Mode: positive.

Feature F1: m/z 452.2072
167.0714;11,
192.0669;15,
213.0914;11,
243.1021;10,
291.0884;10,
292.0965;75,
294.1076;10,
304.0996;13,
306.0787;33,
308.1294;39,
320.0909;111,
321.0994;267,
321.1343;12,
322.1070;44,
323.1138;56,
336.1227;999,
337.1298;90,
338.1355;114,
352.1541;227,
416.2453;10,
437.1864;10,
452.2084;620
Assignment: The ion is C26H30NO6+. (p = 0.97). Collision energy 27.5.
Peak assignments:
  292.0965 = C18H14NO3+ (C8H16O3 lost)
  320.0909 = C19H14NO4+ (C7H16O2 lost)
  321.0994 = C19H15NO4+•
  322.1070 = C19H16NO4+ (C7H14O2 lost)
  336.1227 = C20H18NO4+ (C6H12O2 lost)
  352.1541 = C21H22NO4+ (C5H8O2 lost)
  452.2084 = C26H30NO6+ (precursor)

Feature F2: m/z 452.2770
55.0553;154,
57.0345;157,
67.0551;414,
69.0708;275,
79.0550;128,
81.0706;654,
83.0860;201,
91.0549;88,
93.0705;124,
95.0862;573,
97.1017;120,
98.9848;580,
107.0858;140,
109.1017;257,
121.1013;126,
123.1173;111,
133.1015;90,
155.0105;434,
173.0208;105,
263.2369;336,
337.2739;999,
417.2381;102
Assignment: The ion is C21H43NO7P+. Likely class: Glycerophospholipids. (p = 0.99). Collision energy 27.5.
Peak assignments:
  57.0345 = C3H5O+
  67.0551 = C5H7+
  69.0708 = C5H9+
  79.0550 = C6H7+
  81.0706 = C6H9+
  83.0860 = C6H11+
  91.0549 = C7H7+
  93.0705 = C7H9+
  95.0862 = C7H11+
  97.1017 = C7H13+
  98.9848 = H4O4P+
  107.0858 = C8H11+
  109.1017 = C8H13+
  121.1013 = C9H13+
  123.1173 = C9H15+
  133.1015 = C10H13+
  155.0105 = C3H8O5P+
  173.0208 = C3H10O6P+
  263.2369 = C18H31O+ (C3H12NO6P lost)

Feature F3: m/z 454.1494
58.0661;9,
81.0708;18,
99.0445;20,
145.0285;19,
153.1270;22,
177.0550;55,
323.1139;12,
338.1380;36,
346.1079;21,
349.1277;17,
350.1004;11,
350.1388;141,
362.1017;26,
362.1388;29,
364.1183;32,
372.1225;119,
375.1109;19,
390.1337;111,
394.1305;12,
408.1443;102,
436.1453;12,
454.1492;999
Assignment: Likely formula C24H23NO8 ([M+H]+, ion C24H24NO8+). (p = 0.90). Collision energy 27.5.
Peak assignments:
  58.0661 = C3H8N+
  81.0708 = C6H9+
  99.0445 = C5H7O2+
  145.0285 = C9H5O2+
  153.1270 = C10H17O+
  177.0550 = C10H9O3+
  323.1139 = C16H19O7+ (C8H5NO lost)
  338.1380 = C20H20NO4+ (C4H4O4 lost)
  346.1079 = C21H16NO4+ (C3H8O4 lost)
  349.1277 = C18H21O7+ (C6H3NO lost)
  350.1388 = C21H20NO4+ (C3H4O4 lost)
  362.1017 = C21H16NO5+ (C3H8O3 lost)
  362.1388 = C22H20NO4+ (C2H4O4 lost)
  364.1183 = C21H18NO5+ (C3H6O3 lost)
  372.1225 = C23H18NO4+ (CH6O4 lost)
  375.1109 = C22H17NO5+•
  390.1337 = C23H20NO5+ (CH2O2 + H2O lost)
  394.1305 = C22H20NO6+ (C2H4O2 lost)
  408.1443 = C23H22NO6+ (CH2O2 lost)
  454.1492 = C24H24NO8+ (precursor)

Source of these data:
Source given for the study: Coptis chinensis
MS platform: Q Exactive
Data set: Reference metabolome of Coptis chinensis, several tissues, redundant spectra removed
